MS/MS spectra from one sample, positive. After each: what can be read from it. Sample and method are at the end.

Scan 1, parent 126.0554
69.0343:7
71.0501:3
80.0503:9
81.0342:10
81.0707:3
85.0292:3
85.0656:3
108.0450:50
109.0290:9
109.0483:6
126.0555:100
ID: Ion formula C6H8NO2+; adduct and structure open. Confidence 1.00. It comes off at 3.8 min.
Peak assignments: 69.0343 C4H5O+ (loss of C2H3NO); 71.0501 C4H7O+ (loss of C2HNO); 80.0503 C5H6N+ (loss of CH2O2); 81.0342 C5H5O+ (loss of CH3NO); 85.0292 C4H5O2+ (loss of C2H3N); 108.0450 C6H6NO+ (loss of H2O); 109.0290 C6H5O2+ (loss of NH3); 126.0555 precursor

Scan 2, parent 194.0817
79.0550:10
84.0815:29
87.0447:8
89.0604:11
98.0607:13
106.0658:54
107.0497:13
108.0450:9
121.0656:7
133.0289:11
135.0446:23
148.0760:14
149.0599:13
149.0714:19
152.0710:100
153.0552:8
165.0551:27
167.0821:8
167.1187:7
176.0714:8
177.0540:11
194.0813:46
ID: Ion formula C10H12NO3+; adduct and structure open. Confidence 0.99. It comes off at 4.2 min.
Peak assignments: 79.0550 C6H7+; 87.0447 C4H7O2+; 89.0604 C4H9O2+; 98.0607 C5H8NO+ (loss of C5H4O2); 106.0658 C7H8N+ (loss of C3H4O3); 107.0497 C7H7O+ (loss of C3H5NO2); 108.0450 C6H6NO+ (loss of C4H6O2); 121.0656 C8H9O+ (loss of C2H3NO2); 133.0289 C8H5O2+ (loss of C2H7NO); 135.0446 C8H7O2+ (loss of C2H5NO); 148.0760 C9H10NO+ (loss of CH2O2); 149.0599 C9H9O2+ (loss of CH3NO); 152.0710 C8H10NO2+ (loss of C2H2O); 153.0552 C8H9O3+ (loss of C2H3N); 165.0551 C9H9O3+ (loss of CH3N); 176.0714 C10H10NO2+ (loss of H2O); 194.0813 precursor

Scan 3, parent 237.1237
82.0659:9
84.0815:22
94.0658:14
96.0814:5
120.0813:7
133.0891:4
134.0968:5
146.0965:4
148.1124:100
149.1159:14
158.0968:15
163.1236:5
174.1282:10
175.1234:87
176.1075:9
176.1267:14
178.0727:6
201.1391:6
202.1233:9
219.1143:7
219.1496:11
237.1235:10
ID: Ion formula C12H17N2O3+; adduct and structure open. Confidence 1.00. It comes off at 3.9 min.
Peak assignments: 82.0659 C5H8N+; 84.0815 C5H10N+; 94.0658 C6H8N+; 96.0814 C6H10N+; 120.0813 C8H10N+; 134.0968 C9H12N+; 146.0965 C10H12N+ (loss of C2H5NO3); 148.1124 C10H14N+ (loss of C2H3NO3); 158.0968 C11H12N+ (loss of CH5NO3); 163.1236 C10H15N2+ (loss of C2H2O3); 175.1234 C11H15N2+ (loss of CH2O3); 176.1075 C11H14NO+ (loss of CH3NO2); 219.1143 C12H15N2O2+ (loss of H2O); 237.1235 precursor
Candidates for C12H18N2O4 [M+H-H2O]+, with the chance of each: pyrraline, NC(CCCCn1c(C=O)ccc1CO)C(=O)O (0.25); something else (0.75)

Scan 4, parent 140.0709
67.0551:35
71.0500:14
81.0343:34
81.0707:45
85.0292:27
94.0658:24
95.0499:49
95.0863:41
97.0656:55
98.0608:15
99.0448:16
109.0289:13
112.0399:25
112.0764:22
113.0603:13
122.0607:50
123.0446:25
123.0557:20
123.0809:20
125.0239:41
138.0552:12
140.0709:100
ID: Ion formula C7H10NO2+; adduct and structure open. Confidence 0.99. It comes off at 3.5 min.
Peak assignments: 67.0551 C5H7+ (loss of C2H3NO2); 71.0500 C4H7O+ (loss of C3H3NO); 81.0343 C5H5O+ (loss of C2H5NO); 81.0707 C6H9+ (loss of CHNO2); 85.0292 C4H5O2+ (loss of C3H5N); 94.0658 C6H8N+ (loss of CH2O2); 95.0499 C6H7O+ (loss of CH3NO); 97.0656 C6H9O+ (loss of HNCO); 98.0608 C5H8NO+ (loss of C2H2O); 99.0448 C5H7O2+ (loss of C2H3N); 109.0289 C6H5O2+ (loss of CH5N); 112.0399 C5H6NO2+ (loss of C2H4); 112.0764 C6H10NO+ (loss of CO); 113.0603 C6H9O2+ (loss of HCN); 122.0607 C7H8NO+ (loss of H2O); 123.0446 C7H7O2+ (loss of NH3); 140.0709 precursor

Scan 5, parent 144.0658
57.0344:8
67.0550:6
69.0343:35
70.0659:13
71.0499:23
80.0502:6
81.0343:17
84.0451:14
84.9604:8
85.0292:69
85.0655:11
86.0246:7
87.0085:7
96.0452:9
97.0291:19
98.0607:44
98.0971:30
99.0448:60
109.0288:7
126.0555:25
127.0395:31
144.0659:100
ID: Ion formula C6H10NO3+; adduct and structure open. Confidence 0.99. It comes off at 4.0 min.
Peak assignments: 57.0344 C3H5O+ (loss of C3H5NO2); 67.0550 C5H7+ (loss of CH3NO3); 69.0343 C4H5O+ (loss of C2H5NO2); 70.0659 C4H8N+ (loss of C2H2O3); 71.0499 C4H7O+ (loss of C2H3NO2); 80.0502 C5H6N+ (loss of CH2O2 + H2O); 81.0343 C5H5O+ (loss of CH5NO2); 84.0451 C4H6NO+ (loss of C2H4O2); 85.0292 C4H5O2+ (loss of C2H5NO); 85.0655 C5H9O+ (loss of CHNO2); 86.0246 C3H4NO2+ (loss of C3H6O); 87.0085 C3H3O3+ (loss of C3H7N); 96.0452 C5H6NO+ (loss of CH4O2); 97.0291 C5H5O2+ (loss of CH5NO); 98.0607 C5H8NO+ (loss of CH2O2); 99.0448 C5H7O2+ (loss of CH3NO); 109.0288 C6H5O2+ (loss of H2O + NH3); 126.0555 C6H8NO2+ (loss of H2O); 127.0395 C6H7O3+ (loss of NH3); 144.0659 precursor

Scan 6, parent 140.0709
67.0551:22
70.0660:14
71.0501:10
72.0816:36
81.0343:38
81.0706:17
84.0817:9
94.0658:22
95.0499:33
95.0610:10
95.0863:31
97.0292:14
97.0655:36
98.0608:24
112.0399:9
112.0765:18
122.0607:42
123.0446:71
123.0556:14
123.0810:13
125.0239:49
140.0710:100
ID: Ion formula C7H10NO2+; adduct and structure open. Confidence 1.00. It comes off at 4.3 min.
Peak assignments: 67.0551 C5H7+ (loss of C2H3NO2); 70.0660 C4H8N+ (loss of C3H2O2); 71.0501 C4H7O+ (loss of C3H3NO); 81.0343 C5H5O+ (loss of C2H5NO); 81.0706 C6H9+ (loss of CHNO2); 84.0817 C5H10N+ (loss of C2O2); 94.0658 C6H8N+ (loss of CH2O2); 95.0499 C6H7O+ (loss of CH3NO); 97.0292 C5H5O2+ (loss of C2H5N); 97.0655 C6H9O+ (loss of HNCO); 98.0608 C5H8NO+ (loss of C2H2O); 112.0399 C5H6NO2+ (loss of C2H4); 112.0765 C6H10NO+ (loss of CO); 122.0607 C7H8NO+ (loss of H2O); 123.0446 C7H7O2+ (loss of NH3); 140.0710 precursor

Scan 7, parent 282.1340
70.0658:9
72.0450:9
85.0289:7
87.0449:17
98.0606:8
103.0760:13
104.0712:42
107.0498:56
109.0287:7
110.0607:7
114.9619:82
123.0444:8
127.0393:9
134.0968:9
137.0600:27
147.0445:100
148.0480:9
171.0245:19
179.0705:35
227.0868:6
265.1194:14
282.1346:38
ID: Ion formula C14H20NO5+; adduct and structure open. Confidence 0.98. It comes off at 3.6 min.
Peak assignments: 70.0658 C4H8N+; 72.0450 C3H6NO+; 85.0289 C4H5O2+; 87.0449 C4H7O2+; 98.0606 C5H8NO+; 103.0760 C5H11O2+; 104.0712 C4H10NO2+; 107.0498 C7H7O+; 109.0287 C6H5O2+; 110.0607 C6H8NO+; 123.0444 C7H7O2+; 127.0393 C6H7O3+; 134.0968 C9H12N+; 137.0600 C8H9O2+; 147.0445 C9H7O2+; 179.0705 C10H11O3+; 282.1346 precursor

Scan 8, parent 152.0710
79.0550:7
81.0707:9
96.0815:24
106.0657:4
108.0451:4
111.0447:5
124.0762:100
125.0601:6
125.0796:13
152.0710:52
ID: Ion formula C8H10NO2+; adduct and structure open. Confidence 1.00. It comes off at 4.2 min.
Peak assignments: 79.0550 C6H7+ (loss of C2H3NO2); 81.0707 C6H9+ (loss of C2HNO2); 96.0815 C6H10N+ (loss of C2O2); 106.0657 C7H8N+ (loss of CH2O2); 108.0451 C6H6NO+ (loss of C2H4O); 111.0447 C6H7O2+ (loss of C2H3N); 124.0762 C7H10NO+ (loss of CO); 125.0601 C7H9O2+ (loss of HCN); 152.0710 precursor

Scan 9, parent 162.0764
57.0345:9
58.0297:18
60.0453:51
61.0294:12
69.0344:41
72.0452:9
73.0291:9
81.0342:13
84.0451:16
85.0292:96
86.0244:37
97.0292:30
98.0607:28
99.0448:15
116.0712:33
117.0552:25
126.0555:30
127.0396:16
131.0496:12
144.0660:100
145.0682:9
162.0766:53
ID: Ion formula C6H12NO4+; adduct and structure open. Confidence 1.00. It comes off at 3.5 min.
Peak assignments: 57.0345 C3H5O+; 58.0297 C2H4NO+; 60.0453 C2H6NO+; 61.0294 C2H5O2+; 69.0344 C4H5O+ (loss of C2H7NO3); 72.0452 C3H6NO+ (loss of C3H6O3); 73.0291 C3H5O2+ (loss of C3H7NO2); 81.0342 C5H5O+ (loss of CH7NO3); 84.0451 C4H6NO+ (loss of C2H6O3); 85.0292 C4H5O2+ (loss of C2H7NO2); 86.0244 C3H4NO2+ (loss of C3H8O2); 97.0292 C5H5O2+ (loss of CH7NO2); 98.0607 C5H8NO+ (loss of CH2O2 + H2O); 99.0448 C5H7O2+ (loss of CH5NO2); 116.0712 C5H10NO2+ (loss of CH2O2); 117.0552 C5H9O3+ (loss of CH3NO); 126.0555 C6H8NO2+ (loss of 2 H2O); 127.0396 C6H7O3+ (loss of H2O + NH3); 144.0660 C6H10NO3+ (loss of H2O); 162.0766 precursor
Candidates, with the chance of each: 2-amino-3,4,5,6-tetrahydroxyhexanal, NC(C=O)C(O)C(O)C(O)CO as [M+H-H2O]+ (0.11); Glucosamine, NC1C(O)OC(CO)C(O)C1O as [M+H-H2O]+ (0.05); 3-amino-2,3-dideoxy-scyllo-inosose, NC1CC(=O)C(O)C(O)C1O as [M+H]+ (0.03); something else (0.81)

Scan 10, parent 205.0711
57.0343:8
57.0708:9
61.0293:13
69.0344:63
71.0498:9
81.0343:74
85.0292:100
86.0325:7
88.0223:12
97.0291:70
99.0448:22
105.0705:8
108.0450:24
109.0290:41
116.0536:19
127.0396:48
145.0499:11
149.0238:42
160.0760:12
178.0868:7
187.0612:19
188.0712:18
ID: Ion formula C8H13O6+; adduct and structure open. Confidence 0.99. It comes off at 4.2 min.
Peak assignments: 57.0343 C3H5O+; 57.0708 C4H9+; 61.0293 C2H5O2+; 69.0344 C4H5O+; 71.0498 C4H7O+; 81.0343 C5H5O+; 85.0292 C4H5O2+; 97.0291 C5H5O2+; 99.0448 C5H7O2+; 109.0290 C6H5O2+ (loss of C2H8O4); 127.0396 C6H7O3+ (loss of C2H6O3); 145.0499 C6H9O4+ (loss of C2H4O2); 187.0612 C8H11O5+ (loss of H2O)

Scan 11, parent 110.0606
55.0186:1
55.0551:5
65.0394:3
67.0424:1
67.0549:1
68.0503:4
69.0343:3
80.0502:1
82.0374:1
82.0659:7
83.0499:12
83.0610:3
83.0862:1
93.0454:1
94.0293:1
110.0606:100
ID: Ion formula C6H8NO+; adduct and structure open. May be an in-source fragment. Confidence 0.95. It comes off at 4.0 min.
Peak assignments: 55.0186 C3H3O+ (loss of C3H5N); 55.0551 C4H7+ (loss of C2HNO); 65.0394 C5H5+ (loss of CH3NO); 67.0549 C5H7+ (loss of HNCO); 68.0503 C4H6N+ (loss of C2H2O); 69.0343 C4H5O+ (loss of C2H3N); 80.0502 C5H6N+ (loss of CH2O); 82.0659 C5H8N+ (loss of CO); 83.0499 C5H7O+ (loss of HCN); 94.0293 C5H4NO+ (loss of CH4); 110.0606 precursor

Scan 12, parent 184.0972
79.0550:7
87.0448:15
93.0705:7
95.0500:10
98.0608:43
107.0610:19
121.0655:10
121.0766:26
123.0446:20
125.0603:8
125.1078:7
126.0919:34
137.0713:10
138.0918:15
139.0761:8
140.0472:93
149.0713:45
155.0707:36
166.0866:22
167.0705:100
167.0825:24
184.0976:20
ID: Ion formula C9H14NO3+; adduct and structure open. Confidence 0.98. It comes off at 3.5 min.
Peak assignments: 79.0550 C6H7+; 87.0448 C4H7O2+ (loss of C5H7NO); 93.0705 C7H9+ (loss of C2H5NO3); 95.0500 C6H7O+ (loss of C3H7NO2); 98.0608 C5H8NO+ (loss of C4H6O2); 121.0655 C8H9O+ (loss of CH5NO2); 123.0446 C7H7O2+ (loss of C2H7NO); 125.0603 C7H9O2+ (loss of C2H5NO); 126.0919 C7H12NO+ (loss of C2H2O2); 138.0918 C8H12NO+ (loss of CH2O2); 139.0761 C8H11O2+ (loss of CH3NO); 140.0472 C7H8O3+•; 155.0707 C8H11O3+ (loss of CH3N); 166.0866 C9H12NO2+ (loss of H2O); 167.0705 C9H11O3+ (loss of NH3); 184.0976 precursor

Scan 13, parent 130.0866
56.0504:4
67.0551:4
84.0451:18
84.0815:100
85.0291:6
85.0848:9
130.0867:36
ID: Ion formula C6H12NO2+; adduct and structure open. Confidence 1.00. It comes off at 3.1 min.
Peak assignments: 56.0504 C3H6N+ (loss of C3H6O2); 67.0551 C5H7+ (loss of CH5NO2); 84.0451 C4H6NO+ (loss of C2H6O); 84.0815 C5H10N+ (loss of CH2O2); 85.0291 C4H5O2+ (loss of C2H7N); 130.0867 precursor

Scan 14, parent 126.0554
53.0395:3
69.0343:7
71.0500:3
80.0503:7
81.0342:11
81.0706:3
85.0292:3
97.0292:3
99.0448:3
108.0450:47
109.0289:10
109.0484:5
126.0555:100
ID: Ion formula C6H8NO2+; adduct and structure open. Confidence 1.00. It comes off at 3.0 min.
Peak assignments: 53.0395 C4H5+ (loss of C2H3NO2); 69.0343 C4H5O+ (loss of C2H3NO); 71.0500 C4H7O+ (loss of C2HNO); 80.0503 C5H6N+ (loss of CH2O2); 81.0342 C5H5O+ (loss of CH3NO); 85.0292 C4H5O2+ (loss of C2H3N); 97.0292 C5H5O2+ (loss of CH3N); 99.0448 C5H7O2+ (loss of HCN); 108.0450 C6H6NO+ (loss of H2O); 109.0289 C6H5O2+ (loss of NH3); 126.0555 precursor

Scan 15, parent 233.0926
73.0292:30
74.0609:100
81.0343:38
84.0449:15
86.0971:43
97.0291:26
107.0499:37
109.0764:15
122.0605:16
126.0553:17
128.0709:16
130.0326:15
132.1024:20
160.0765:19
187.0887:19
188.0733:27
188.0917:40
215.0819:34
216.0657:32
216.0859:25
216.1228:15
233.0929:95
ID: Ion formula C12H13N2O3+; adduct and structure open. Confidence 0.98. It comes off at 3.6 min.
Peak assignments: 73.0292 C3H5O2+; 74.0609 C3H8NO+; 81.0343 C5H5O+; 84.0449 C4H6NO+; 97.0291 C5H5O2+; 107.0499 C7H7O+; 109.0764 C6H9N2+; 122.0605 C7H8NO+; 126.0553 C6H8NO2+; 128.0709 C6H10NO2+; 160.0765 C10H10NO+ (loss of C2H3NO2); 215.0819 C12H11N2O2+ (loss of H2O); 216.0657 C12H10NO3+ (loss of NH3); 233.0929 precursor

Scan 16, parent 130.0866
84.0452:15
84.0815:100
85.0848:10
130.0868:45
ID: Ion formula C6H12NO2+; adduct and structure open. Confidence 1.00. It comes off at 3.9 min.
Peak assignments: 84.0452 C4H6NO+ (loss of C2H6O); 84.0815 C5H10N+ (loss of CH2O2); 130.0868 precursor

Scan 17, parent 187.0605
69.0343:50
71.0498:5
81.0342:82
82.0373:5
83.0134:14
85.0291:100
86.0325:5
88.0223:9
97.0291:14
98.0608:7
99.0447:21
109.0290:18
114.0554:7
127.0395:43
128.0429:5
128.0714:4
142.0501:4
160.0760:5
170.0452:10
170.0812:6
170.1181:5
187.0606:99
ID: Ion formula C8H11O5+; adduct and structure open. Confidence 1.00. It comes off at 4.3 min.
Peak assignments: 69.0343 C4H5O+; 71.0498 C4H7O+; 81.0342 C5H5O+; 83.0134 C4H3O2+; 85.0291 C4H5O2+; 97.0291 C5H5O2+ (loss of C3H6O3); 99.0447 C5H7O2+ (loss of C3H4O3); 109.0290 C6H5O2+ (loss of C2H6O3); 127.0395 C6H7O3+ (loss of C2H4O2); 187.0606 precursor
Candidates, with the chance of each: CC(=O)OC1C2OCC(O2)C(O)C1O as [M+H-H2O]+ (0.15); CC(=O)OC1C(O)C2COC(O2)C1O as [M+H-H2O]+ (0.12); CC(=O)OC1C2OCC(O2)C2OC21 as [M+H]+ (0.03); something else (0.70)

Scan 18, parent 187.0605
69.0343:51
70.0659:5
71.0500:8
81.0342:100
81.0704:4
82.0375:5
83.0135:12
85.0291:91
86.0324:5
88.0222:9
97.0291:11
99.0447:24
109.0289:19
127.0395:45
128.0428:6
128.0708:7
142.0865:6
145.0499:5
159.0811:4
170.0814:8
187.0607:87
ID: Ion formula C8H11O5+; adduct and structure open. Confidence 1.00. It comes off at 3.5 min.
Peak assignments: 69.0343 C4H5O+; 71.0500 C4H7O+; 81.0342 C5H5O+; 81.0704 C6H9+; 83.0135 C4H3O2+; 85.0291 C4H5O2+; 97.0291 C5H5O2+ (loss of C3H6O3); 99.0447 C5H7O2+ (loss of C3H4O3); 109.0289 C6H5O2+ (loss of C2H6O3); 127.0395 C6H7O3+ (loss of C2H4O2); 145.0499 C6H9O4+ (loss of C2H2O); 187.0607 precursor
Candidates, with the chance of each: CC(=O)OC1C2OCC(O2)C(O)C1O as [M+H-H2O]+ (0.15); CC(=O)OC1C(O)C2COC(O2)C1O as [M+H-H2O]+ (0.12); CC(=O)OC1C2OCC(O2)C2OC21 as [M+H]+ (0.03); something else (0.70)

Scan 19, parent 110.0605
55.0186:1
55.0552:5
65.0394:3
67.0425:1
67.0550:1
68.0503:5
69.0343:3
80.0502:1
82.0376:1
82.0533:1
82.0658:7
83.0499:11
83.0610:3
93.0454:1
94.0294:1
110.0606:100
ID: Ion formula C6H8NO+; adduct and structure open. Confidence 0.95. It comes off at 3.2 min.
Peak assignments: 55.0186 C3H3O+ (loss of C3H5N); 55.0552 C4H7+ (loss of C2HNO); 65.0394 C5H5+ (loss of CH3NO); 67.0550 C5H7+ (loss of HNCO); 68.0503 C4H6N+ (loss of C2H2O); 69.0343 C4H5O+ (loss of C2H3N); 80.0502 C5H6N+ (loss of CH2O); 82.0658 C5H8N+ (loss of CO); 83.0499 C5H7O+ (loss of HCN); 94.0294 C5H4NO+ (loss of CH4); 110.0606 precursor

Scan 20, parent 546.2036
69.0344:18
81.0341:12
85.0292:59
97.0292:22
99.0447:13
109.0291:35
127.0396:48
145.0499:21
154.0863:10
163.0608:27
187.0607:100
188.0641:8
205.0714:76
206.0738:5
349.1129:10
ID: Ion C20H36NO16+, likely [M+NH4]+ of C20H32O16; structure open. Confidence 0.93. It comes off at 4.1 min.
Peak assignments: 69.0344 C4H5O+; 81.0341 C5H5O+; 85.0292 C4H5O2+; 97.0292 C5H5O2+; 99.0447 C5H7O2+; 109.0291 C6H5O2+; 127.0396 C6H7O3+; 145.0499 C6H9O4+; 154.0863 C8H12NO2+; 163.0608 C6H11O5+; 187.0607 C8H11O5+; 205.0714 C8H13O6+

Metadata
Sample origin: Cyrtopodium glutiniferum
Instrument: Q Exactive Plus
Preparation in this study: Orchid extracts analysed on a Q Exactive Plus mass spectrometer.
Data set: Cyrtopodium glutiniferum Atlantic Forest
